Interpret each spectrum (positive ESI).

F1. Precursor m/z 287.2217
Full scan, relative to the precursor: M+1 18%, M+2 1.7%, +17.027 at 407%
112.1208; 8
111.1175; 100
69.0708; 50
Level 2: 2,2,4-Trimethyl-1,3-pentadienol diisobutyrate | C16H30O4 | [M+H]+ | CC(C)C(=O)OCC(C)(C)C(OC(=O)C(C)C)C(C)C. Class: Organic acids and derivatives > Carboxylic acids and derivatives. Retention time: 2194 s. Energy setting: 30.
Peak formulas, by exact mass: 111.1175 C8H15+ | 69.0708 C5H9+

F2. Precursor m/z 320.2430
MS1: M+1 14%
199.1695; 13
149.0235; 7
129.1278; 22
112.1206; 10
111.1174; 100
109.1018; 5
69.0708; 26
Likely formula C16H30O5 ([M+NH4]+, ion C16H34NO5+). Confidence 0.96. Retention time: 2200 s. Energy setting: 30.
Peak formulas, by exact mass: 199.1695 C12H23O2+ | 129.1278 C8H17O+ | 111.1174 C8H15+ | 109.1018 C8H13+ | 69.0708 C5H9+

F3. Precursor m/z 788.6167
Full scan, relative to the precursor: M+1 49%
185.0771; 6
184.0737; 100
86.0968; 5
[M+H]+ of PC 36:1, C44H86NO8P (rule-based lipid annotation). Retention time: 2201 s. Energy setting: 30.
Peak formulas, by exact mass: 184.0737 C5H15NO4P+ | 86.0968 C5H12N+

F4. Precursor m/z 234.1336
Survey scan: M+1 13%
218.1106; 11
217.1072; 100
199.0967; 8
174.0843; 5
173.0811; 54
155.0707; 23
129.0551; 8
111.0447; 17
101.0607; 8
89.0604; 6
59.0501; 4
Composition C10H20NO5+; not identified further. Confidence 1.00. Retention time: 2202 s. Energy setting: 30.
Peak formulas, by exact mass: 217.1072 C10H17O5+ (NH3 lost) | 199.0967 C10H15O4+ (H2O + NH3 lost) | 173.0811 C8H13O4+ (C2H7NO lost) | 155.0707 C8H11O3+ (C2H9NO2 lost) | 129.0551 C6H9O3+ | 111.0447 C6H7O2+ | 101.0607 C5H9O2+ | 89.0604 C4H9O2+ | 59.0501 C3H7O+

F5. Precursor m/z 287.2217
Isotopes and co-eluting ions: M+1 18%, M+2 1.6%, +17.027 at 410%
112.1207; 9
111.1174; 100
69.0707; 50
Putatively 2,2,4-Trimethyl-1,3-pentadienol diisobutyrate (C16H30O4, [M+H]+): CC(C)C(=O)OCC(C)(C)C(OC(=O)C(C)C)C(C)C. Class: Organic acids and derivatives > Carboxylic acids and derivatives. Retention time: 2213 s. Energy setting: 30.
Peak formulas, by exact mass: 111.1174 C8H15+ | 69.0707 C5H9+

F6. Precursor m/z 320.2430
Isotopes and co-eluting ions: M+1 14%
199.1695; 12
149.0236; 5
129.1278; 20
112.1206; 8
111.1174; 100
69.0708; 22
Likely formula C16H30O5 ([M+NH4]+, ion C16H34NO5+). Confidence 0.96. Retention time: 2218 s. Energy setting: 30.
Peak formulas, by exact mass: 199.1695 C12H23O2+ | 129.1278 C8H17O+ | 111.1174 C8H15+ | 69.0708 C5H9+

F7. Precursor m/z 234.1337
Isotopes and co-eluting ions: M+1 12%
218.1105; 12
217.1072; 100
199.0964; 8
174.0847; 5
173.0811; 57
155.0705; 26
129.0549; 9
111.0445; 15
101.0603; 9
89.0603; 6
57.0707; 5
Composition C10H20NO5+; not identified further. Confidence 1.00. Retention time: 2223 s. Energy setting: 30.
Peak formulas, by exact mass: 217.1072 C10H17O5+ (NH3 lost) | 199.0964 C10H15O4+ (H2O + NH3 lost) | 173.0811 C8H13O4+ (C2H7NO lost) | 155.0705 C8H11O3+ (C2H9NO2 lost) | 129.0549 C6H9O3+ | 111.0445 C6H7O2+ | 101.0603 C5H9O2+ | 89.0603 C4H9O2+ | 57.0707 C4H9+

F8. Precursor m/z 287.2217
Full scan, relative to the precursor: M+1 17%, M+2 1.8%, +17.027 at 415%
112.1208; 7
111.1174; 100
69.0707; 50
2,2,4-Trimethyl-1,3-pentadienol diisobutyrate, CC(C)C(=O)OCC(C)(C)C(OC(=O)C(C)C)C(C)C; C16H30O4, [M+H]+. No standard was run. Likely class: Carboxylic acids and derivatives. Confidence 0.93. Retention time: 2229 s. Energy setting: 30.
Ranked candidates for C16H30O4 [M+H]+: 2,2,4-Trimethyl-1,3-pentadienol diisobutyrate, CC(C)C(=O)OCC(C)(C)C(OC(=O)C(C)C)C(C)C, p=0.93 | other, p=0.07
Peak formulas, by exact mass: 111.1174 C8H15+ | 69.0707 C5H9+

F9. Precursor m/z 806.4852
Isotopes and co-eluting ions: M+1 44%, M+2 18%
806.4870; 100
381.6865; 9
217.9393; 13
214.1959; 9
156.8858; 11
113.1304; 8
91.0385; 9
No confident match or formula. Retention time: 2233 s. Energy setting: 30.

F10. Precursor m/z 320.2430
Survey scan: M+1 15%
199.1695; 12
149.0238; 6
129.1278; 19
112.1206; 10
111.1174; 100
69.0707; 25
Likely formula C16H30O5 ([M+NH4]+, ion C16H34NO5+). Confidence 0.96. Retention time: 2235 s. Energy setting: 30.
Peak formulas, by exact mass: 199.1695 C12H23O2+ | 129.1278 C8H17O+ | 111.1174 C8H15+ | 69.0707 C5H9+

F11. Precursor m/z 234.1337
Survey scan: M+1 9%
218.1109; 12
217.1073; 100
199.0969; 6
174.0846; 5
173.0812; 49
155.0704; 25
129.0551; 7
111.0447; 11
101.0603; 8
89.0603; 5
Composition C10H20NO5+; not identified further. Confidence 1.00. Retention time: 2240 s. Energy setting: 30.
Peak formulas, by exact mass: 217.1073 C10H17O5+ (NH3 lost) | 199.0969 C10H15O4+ (H2O + NH3 lost) | 173.0812 C8H13O4+ (C2H7NO lost) | 155.0704 C8H11O3+ (C2H9NO2 lost) | 129.0551 C6H9O3+ | 111.0447 C6H7O2+ | 101.0603 C5H9O2+ | 89.0603 C4H9O2+

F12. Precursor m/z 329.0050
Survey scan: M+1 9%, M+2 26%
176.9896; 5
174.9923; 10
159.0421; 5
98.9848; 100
Unknown. Retention time: 2240 s. Energy setting: 30.

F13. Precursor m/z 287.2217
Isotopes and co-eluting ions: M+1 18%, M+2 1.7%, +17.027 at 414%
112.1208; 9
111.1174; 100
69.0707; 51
2,2,4-Trimethyl-1,3-pentadienol diisobutyrate, C16H30O4, [M+H]+, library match (level 2). SMILES CC(C)C(=O)OCC(C)(C)C(OC(=O)C(C)C)C(C)C. (Organic acids and derivatives > Carboxylic acids and derivatives). Retention time: 2247 s. Energy setting: 30.
Peak formulas, by exact mass: 111.1174 C8H15+ | 69.0707 C5H9+

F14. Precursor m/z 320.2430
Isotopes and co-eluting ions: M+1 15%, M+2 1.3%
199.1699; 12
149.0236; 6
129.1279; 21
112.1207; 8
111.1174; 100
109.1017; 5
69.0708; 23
Likely formula C16H30O5 ([M+NH4]+, ion C16H34NO5+). Confidence 0.95. Retention time: 2252 s. Energy setting: 30.
Peak formulas, by exact mass: 199.1699 C12H23O2+ | 129.1279 C8H17O+ | 111.1174 C8H15+ | 109.1017 C8H13+ | 69.0708 C5H9+

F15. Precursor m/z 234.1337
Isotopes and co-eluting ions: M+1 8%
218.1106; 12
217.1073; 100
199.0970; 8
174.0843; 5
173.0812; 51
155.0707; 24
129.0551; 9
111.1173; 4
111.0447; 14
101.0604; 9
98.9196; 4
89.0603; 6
Composition C10H20NO5+; not identified further. Confidence 1.00. Retention time: 2258 s. Energy setting: 30.
Peak formulas, by exact mass: 217.1073 C10H17O5+ (NH3 lost) | 199.0970 C10H15O4+ (H2O + NH3 lost) | 173.0812 C8H13O4+ (C2H7NO lost) | 155.0707 C8H11O3+ (C2H9NO2 lost) | 129.0551 C6H9O3+ | 111.1173 C8H15+ | 111.0447 C6H7O2+ | 101.0604 C5H9O2+ | 89.0603 C4H9O2+

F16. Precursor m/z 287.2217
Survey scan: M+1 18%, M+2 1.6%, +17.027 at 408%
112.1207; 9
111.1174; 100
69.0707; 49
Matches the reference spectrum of 2,2,4-Trimethyl-1,3-pentadienol diisobutyrate. Formula C16H30O4, ion [M+H]+, structure CC(C)C(=O)OCC(C)(C)C(OC(=O)C(C)C)C(C)C. Class: Organic acids and derivatives > Carboxylic acids and derivatives. Retention time: 2266 s. Energy setting: 30.
Peak formulas, by exact mass: 111.1174 C8H15+ | 69.0707 C5H9+

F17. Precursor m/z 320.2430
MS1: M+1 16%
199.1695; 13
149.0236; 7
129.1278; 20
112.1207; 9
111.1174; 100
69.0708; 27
Likely formula C16H30O5 ([M+NH4]+, ion C16H34NO5+). Confidence 0.96. Retention time: 2269 s. Energy setting: 30.
Peak formulas, by exact mass: 199.1695 C12H23O2+ | 129.1278 C8H17O+ | 111.1174 C8H15+ | 69.0708 C5H9+

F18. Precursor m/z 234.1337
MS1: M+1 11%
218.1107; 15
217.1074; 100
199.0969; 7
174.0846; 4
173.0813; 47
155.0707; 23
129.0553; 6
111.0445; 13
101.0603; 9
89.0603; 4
Composition C10H20NO5+; not identified further. Confidence 1.00. Retention time: 2276 s. Energy setting: 30.
Peak formulas, by exact mass: 217.1074 C10H17O5+ (NH3 lost) | 199.0969 C10H15O4+ (H2O + NH3 lost) | 173.0813 C8H13O4+ (C2H7NO lost) | 155.0707 C8H11O3+ (C2H9NO2 lost) | 129.0553 C6H9O3+ | 111.0445 C6H7O2+ | 101.0603 C5H9O2+ | 89.0603 C4H9O2+

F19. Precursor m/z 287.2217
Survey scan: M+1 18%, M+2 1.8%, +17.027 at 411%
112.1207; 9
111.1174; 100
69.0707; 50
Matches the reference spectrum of 2,2,4-Trimethyl-1,3-pentadienol diisobutyrate. Formula C16H30O4, ion [M+H]+, structure CC(C)C(=O)OCC(C)(C)C(OC(=O)C(C)C)C(C)C. (Carboxylic acids and derivatives). Retention time: 2283 s. Energy setting: 30.
Peak formulas, by exact mass: 111.1174 C8H15+ | 69.0707 C5H9+

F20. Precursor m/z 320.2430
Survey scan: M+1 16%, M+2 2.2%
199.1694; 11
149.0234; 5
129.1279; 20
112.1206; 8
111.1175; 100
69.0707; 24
Likely formula C16H30O5 ([M+NH4]+, ion C16H34NO5+). Confidence 0.96. Retention time: 2287 s. Energy setting: 30.
Peak formulas, by exact mass: 199.1694 C12H23O2+ | 129.1279 C8H17O+ | 111.1175 C8H15+ | 69.0707 C5H9+

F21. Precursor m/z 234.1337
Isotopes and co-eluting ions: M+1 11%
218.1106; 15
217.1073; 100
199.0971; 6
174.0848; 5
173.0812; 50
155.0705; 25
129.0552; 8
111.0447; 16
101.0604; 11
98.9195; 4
Composition C10H20NO5+; not identified further. Confidence 1.00. Retention time: 2293 s. Energy setting: 30.
Peak formulas, by exact mass: 217.1073 C10H17O5+ (NH3 lost) | 199.0971 C10H15O4+ (H2O + NH3 lost) | 173.0812 C8H13O4+ (C2H7NO lost) | 155.0705 C8H11O3+ (C2H9NO2 lost) | 129.0552 C6H9O3+ | 111.0447 C6H7O2+ | 101.0604 C5H9O2+

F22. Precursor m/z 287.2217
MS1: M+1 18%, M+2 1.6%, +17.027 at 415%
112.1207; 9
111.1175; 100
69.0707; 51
[M+H]+, C16H30O4, CC(C)C(=O)OCC(C)(C)C(OC(=O)C(C)C)C(C)C, 2,2,4-Trimethyl-1,3-pentadienol diisobutyrate [level 2]. Class: Organic acids and derivatives > Carboxylic acids and derivatives. Retention time: 2300 s. Energy setting: 30.
Peak formulas, by exact mass: 111.1175 C8H15+ | 69.0707 C5H9+

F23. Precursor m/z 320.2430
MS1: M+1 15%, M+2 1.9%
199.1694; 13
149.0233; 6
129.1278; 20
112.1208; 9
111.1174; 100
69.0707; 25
Likely formula C16H30O5 ([M+NH4]+, ion C16H34NO5+). Confidence 0.96. Retention time: 2305 s. Energy setting: 30.
Peak formulas, by exact mass: 199.1694 C12H23O2+ | 129.1278 C8H17O+ | 111.1174 C8H15+ | 69.0707 C5H9+

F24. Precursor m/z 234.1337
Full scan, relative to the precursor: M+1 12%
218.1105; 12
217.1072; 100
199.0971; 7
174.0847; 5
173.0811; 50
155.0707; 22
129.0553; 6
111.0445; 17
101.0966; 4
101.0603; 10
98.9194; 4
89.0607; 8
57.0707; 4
Composition C10H20NO5+; not identified further. Confidence 1.00. Retention time: 2311 s. Energy setting: 30.
Peak formulas, by exact mass: 217.1072 C10H17O5+ (NH3 lost) | 199.0971 C10H15O4+ (H2O + NH3 lost) | 173.0811 C8H13O4+ (C2H7NO lost) | 155.0707 C8H11O3+ (C2H9NO2 lost) | 129.0553 C6H9O3+ | 111.0445 C6H7O2+ | 101.0966 C6H13O+ | 101.0603 C5H9O2+ | 89.0607 C4H9O2+ | 57.0707 C4H9+

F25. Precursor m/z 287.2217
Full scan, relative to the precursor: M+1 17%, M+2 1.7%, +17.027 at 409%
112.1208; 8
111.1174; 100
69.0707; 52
2,2,4-Trimethyl-1,3-pentadienol diisobutyrate, CC(C)C(=O)OCC(C)(C)C(OC(=O)C(C)C)C(C)C; C16H30O4, [M+H]+. No standard was run. Likely class: Carboxylic acids and derivatives. Confidence 0.93. Retention time: 2317 s. Energy setting: 30.
Ranked candidates for C16H30O4 [M+H]+: 2,2,4-Trimethyl-1,3-pentadienol diisobutyrate, CC(C)C(=O)OCC(C)(C)C(OC(=O)C(C)C)C(C)C, p=0.93 | other, p=0.07
Peak formulas, by exact mass: 111.1174 C8H15+ | 69.0707 C5H9+

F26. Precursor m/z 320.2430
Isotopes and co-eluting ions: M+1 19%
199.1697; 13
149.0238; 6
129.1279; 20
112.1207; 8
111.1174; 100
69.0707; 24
Likely formula C16H30O5 ([M+NH4]+, ion C16H34NO5+). Confidence 0.96. Retention time: 2323 s. Energy setting: 30.
Peak formulas, by exact mass: 199.1697 C12H23O2+ | 129.1279 C8H17O+ | 111.1174 C8H15+ | 69.0707 C5H9+

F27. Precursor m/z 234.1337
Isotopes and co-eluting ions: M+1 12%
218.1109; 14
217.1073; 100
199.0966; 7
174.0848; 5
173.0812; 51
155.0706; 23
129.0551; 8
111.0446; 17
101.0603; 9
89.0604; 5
Composition C10H20NO5+; not identified further. Confidence 1.00. Retention time: 2328 s. Energy setting: 30.
Peak formulas, by exact mass: 217.1073 C10H17O5+ (NH3 lost) | 199.0966 C10H15O4+ (H2O + NH3 lost) | 173.0812 C8H13O4+ (C2H7NO lost) | 155.0706 C8H11O3+ (C2H9NO2 lost) | 129.0551 C6H9O3+ | 111.0446 C6H7O2+ | 101.0603 C5H9O2+ | 89.0604 C4H9O2+

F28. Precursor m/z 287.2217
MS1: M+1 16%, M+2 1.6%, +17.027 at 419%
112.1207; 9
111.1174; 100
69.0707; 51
2,2,4-Trimethyl-1,3-pentadienol diisobutyrate, CC(C)C(=O)OCC(C)(C)C(OC(=O)C(C)C)C(C)C; C16H30O4, [M+H]+. No standard was run. Likely class: Carboxylic acids and derivatives. Confidence 0.93. Retention time: 2334 s. Energy setting: 30.
Ranked candidates for C16H30O4 [M+H]+: 2,2,4-Trimethyl-1,3-pentadienol diisobutyrate, CC(C)C(=O)OCC(C)(C)C(OC(=O)C(C)C)C(C)C, p=0.93 | other, p=0.07
Peak formulas, by exact mass: 111.1174 C8H15+ | 69.0707 C5H9+

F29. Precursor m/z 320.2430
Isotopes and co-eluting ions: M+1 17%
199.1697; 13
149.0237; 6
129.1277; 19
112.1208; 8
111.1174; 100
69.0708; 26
Likely formula C16H30O5 ([M+NH4]+, ion C16H34NO5+). Confidence 0.96. Retention time: 2340 s. Energy setting: 30.
Peak formulas, by exact mass: 199.1697 C12H23O2+ | 129.1277 C8H17O+ | 111.1174 C8H15+ | 69.0708 C5H9+

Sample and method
Source given for the study: Reticulitermes speratus
Mass spectrometer: Q Exactive
This injection: tissue: King food; isolate: KF_MT548; organism: Reticulitermes speratus
Repository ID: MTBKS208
